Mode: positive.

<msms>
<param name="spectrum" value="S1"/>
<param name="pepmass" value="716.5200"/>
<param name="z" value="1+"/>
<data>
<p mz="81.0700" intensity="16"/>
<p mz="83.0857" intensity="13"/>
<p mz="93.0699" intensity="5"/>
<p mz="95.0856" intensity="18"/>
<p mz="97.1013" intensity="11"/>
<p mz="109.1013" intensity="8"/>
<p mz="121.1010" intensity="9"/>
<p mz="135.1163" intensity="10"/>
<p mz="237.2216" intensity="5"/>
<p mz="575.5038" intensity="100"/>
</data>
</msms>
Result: Lipid: PE 34:2 (C39H74NO8P, [M+H]+). It comes off at 5.9 min.
Fragment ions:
- 81.0700 C6H9+
- 83.0857 C6H11+
- 93.0699 C7H9+
- 95.0856 C7H11+
- 97.1013 C7H13+
- 109.1013 C8H13+
- 121.1010 C9H13+
- 135.1163 C10H15+
- 237.2216 C16H29O+
- 575.5038 C37H67O4+

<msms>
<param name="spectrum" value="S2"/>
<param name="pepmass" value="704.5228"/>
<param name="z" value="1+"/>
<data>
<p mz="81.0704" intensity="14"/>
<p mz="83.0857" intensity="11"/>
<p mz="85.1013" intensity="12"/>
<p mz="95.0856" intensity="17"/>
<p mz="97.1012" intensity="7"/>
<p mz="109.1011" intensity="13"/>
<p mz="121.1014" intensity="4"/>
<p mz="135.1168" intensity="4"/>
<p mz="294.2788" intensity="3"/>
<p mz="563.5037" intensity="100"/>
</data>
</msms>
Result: Lipid: PE 33:1 (C38H74NO8P, [M+H]+). It comes off at 5.9 min.
Fragment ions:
- 81.0704 C6H9+
- 83.0857 C6H11+
- 85.1013 C6H13+
- 95.0856 C7H11+
- 97.1012 C7H13+
- 109.1011 C8H13+
- 121.1014 C9H13+
- 563.5037 C36H67O4+

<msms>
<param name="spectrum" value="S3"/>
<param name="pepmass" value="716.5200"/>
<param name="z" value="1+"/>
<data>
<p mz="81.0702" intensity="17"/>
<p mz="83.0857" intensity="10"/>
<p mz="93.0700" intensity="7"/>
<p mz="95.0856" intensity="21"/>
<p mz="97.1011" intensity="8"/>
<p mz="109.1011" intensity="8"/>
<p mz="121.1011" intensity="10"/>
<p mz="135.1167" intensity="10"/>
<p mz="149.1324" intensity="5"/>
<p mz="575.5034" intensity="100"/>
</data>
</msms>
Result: phosphatidylethanolamine; PE 34:2; C39H74NO8P; [M+H]+. It comes off at 6.0 min.
Fragment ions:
- 81.0702 C6H9+
- 83.0857 C6H11+
- 93.0700 C7H9+
- 95.0856 C7H11+
- 97.1011 C7H13+
- 109.1011 C8H13+
- 121.1011 C9H13+
- 135.1167 C10H15+
- 149.1324 C11H17+
- 575.5034 C37H67O4+

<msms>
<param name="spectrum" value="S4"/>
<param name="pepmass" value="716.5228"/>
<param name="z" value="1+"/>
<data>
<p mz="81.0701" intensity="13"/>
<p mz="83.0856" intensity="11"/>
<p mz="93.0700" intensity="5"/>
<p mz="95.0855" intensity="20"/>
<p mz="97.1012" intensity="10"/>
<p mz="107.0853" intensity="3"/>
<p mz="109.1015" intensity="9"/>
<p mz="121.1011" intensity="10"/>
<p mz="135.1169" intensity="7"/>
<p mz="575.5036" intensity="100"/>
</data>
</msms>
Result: [M+H]+ of PE 34:2, C39H74NO8P (rule-based lipid annotation). It comes off at 6.1 min.
Fragment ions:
- 81.0701 C6H9+
- 83.0856 C6H11+
- 93.0700 C7H9+
- 95.0855 C7H11+
- 97.1012 C7H13+
- 109.1015 C8H13+
- 121.1011 C9H13+
- 135.1169 C10H15+
- 575.5036 C37H67O4+

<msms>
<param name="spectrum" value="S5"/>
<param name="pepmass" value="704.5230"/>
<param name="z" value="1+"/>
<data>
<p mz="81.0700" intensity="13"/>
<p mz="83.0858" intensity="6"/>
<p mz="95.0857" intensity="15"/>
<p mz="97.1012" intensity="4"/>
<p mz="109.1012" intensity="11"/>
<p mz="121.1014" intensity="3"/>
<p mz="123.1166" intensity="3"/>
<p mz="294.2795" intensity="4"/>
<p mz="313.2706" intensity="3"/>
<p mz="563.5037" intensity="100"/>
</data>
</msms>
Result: phosphatidylethanolamine; PE 33:1; C38H74NO8P; [M+H]+. Sum composition; the individual chains are not resolved. It comes off at 6.1 min.
Fragment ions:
- 81.0700 C6H9+
- 83.0858 C6H11+
- 95.0857 C7H11+
- 109.1012 C8H13+
- 563.5037 C36H67O4+

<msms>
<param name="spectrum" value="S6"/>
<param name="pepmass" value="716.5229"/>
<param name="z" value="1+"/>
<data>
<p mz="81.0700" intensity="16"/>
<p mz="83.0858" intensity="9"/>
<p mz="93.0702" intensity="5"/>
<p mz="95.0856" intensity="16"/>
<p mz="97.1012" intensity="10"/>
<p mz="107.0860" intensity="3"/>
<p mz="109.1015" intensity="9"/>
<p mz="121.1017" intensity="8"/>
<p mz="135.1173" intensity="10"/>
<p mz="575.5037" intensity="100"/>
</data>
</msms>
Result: PE 34:2, C39H74NO8P, [M+H]+; phosphatidylethanolamine by its class-specific fragments. It comes off at 6.2 min.
Fragment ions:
- 81.0700 C6H9+
- 83.0858 C6H11+
- 93.0702 C7H9+
- 95.0856 C7H11+
- 97.1012 C7H13+
- 109.1015 C8H13+
- 121.1017 C9H13+
- 135.1173 C10H15+
- 575.5037 C37H67O4+

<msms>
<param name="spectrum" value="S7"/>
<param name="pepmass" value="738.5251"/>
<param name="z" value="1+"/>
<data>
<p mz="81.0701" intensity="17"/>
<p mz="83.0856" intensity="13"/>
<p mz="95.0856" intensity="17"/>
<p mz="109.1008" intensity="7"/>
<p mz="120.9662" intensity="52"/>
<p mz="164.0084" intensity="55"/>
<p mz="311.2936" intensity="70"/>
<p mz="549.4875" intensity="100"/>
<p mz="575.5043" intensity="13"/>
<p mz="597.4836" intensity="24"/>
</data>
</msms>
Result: Fragments are those of a phosphatidylglycerol (or its isomer BMP). Mass fits PG 32:1, C38H73O10P, as [M+NH4]+. It comes off at 5.9 min.
Fragment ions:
- 81.0701 C6H9+
- 83.0856 C6H11+
- 95.0856 C7H11+
- 109.1008 C8H13+
- 311.2936 C20H39O2+
- 549.4875 C35H65O4+
- 575.5043 C37H67O4+
- 597.4836 C32H70O7P+

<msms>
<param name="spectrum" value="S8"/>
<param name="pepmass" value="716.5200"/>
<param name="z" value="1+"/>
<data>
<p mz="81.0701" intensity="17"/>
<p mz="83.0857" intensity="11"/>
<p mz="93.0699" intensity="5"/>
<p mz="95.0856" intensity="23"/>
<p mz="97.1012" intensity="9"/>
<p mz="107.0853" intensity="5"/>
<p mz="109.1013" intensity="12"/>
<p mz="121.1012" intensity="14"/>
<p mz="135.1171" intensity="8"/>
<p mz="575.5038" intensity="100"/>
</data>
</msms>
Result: Lipid: PE 34:2 (C39H74NO8P, [M+H]+). Sum composition; the individual chains are not resolved. It comes off at 6.0 min.
Fragment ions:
- 81.0701 C6H9+
- 83.0857 C6H11+
- 93.0699 C7H9+
- 95.0856 C7H11+
- 97.1012 C7H13+
- 107.0853 C8H11+
- 109.1013 C8H13+
- 121.1012 C9H13+
- 135.1171 C10H15+
- 575.5038 C37H67O4+

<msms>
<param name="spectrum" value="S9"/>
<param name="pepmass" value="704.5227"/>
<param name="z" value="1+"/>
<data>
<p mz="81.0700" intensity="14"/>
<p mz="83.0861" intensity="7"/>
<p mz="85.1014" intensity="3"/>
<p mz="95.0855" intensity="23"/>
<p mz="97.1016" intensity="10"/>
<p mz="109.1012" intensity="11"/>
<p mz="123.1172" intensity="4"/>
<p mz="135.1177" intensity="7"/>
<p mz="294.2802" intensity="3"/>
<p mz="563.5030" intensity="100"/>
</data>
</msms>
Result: Lipid: PE 33:1 (C38H74NO8P, [M+H]+). Sum composition; the individual chains are not resolved. It comes off at 5.8 min.
Fragment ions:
- 81.0700 C6H9+
- 83.0861 C6H11+
- 95.0855 C7H11+
- 97.1016 C7H13+
- 109.1012 C8H13+
- 135.1177 C10H15+
- 563.5030 C36H67O4+

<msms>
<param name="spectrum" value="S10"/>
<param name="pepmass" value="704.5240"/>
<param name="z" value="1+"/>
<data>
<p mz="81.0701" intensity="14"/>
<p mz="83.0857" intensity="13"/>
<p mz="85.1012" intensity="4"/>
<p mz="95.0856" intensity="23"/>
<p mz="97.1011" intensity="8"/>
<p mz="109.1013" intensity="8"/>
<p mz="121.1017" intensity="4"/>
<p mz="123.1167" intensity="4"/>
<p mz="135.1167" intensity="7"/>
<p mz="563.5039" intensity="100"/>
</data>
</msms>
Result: PE 33:1, C38H74NO8P, [M+H]+; phosphatidylethanolamine by its class-specific fragments. It comes off at 6.0 min.
Fragment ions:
- 81.0701 C6H9+
- 83.0857 C6H11+
- 95.0856 C7H11+
- 97.1011 C7H13+
- 109.1013 C8H13+
- 135.1167 C10H15+
- 563.5039 C36H67O4+

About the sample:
Organisms in the study include: Pseudomonas, Bacillus
Acquired on: Q Exactive
Medium: LB agar
Time: 24 h
Title: Pseud Bac timecourse 2
Accession: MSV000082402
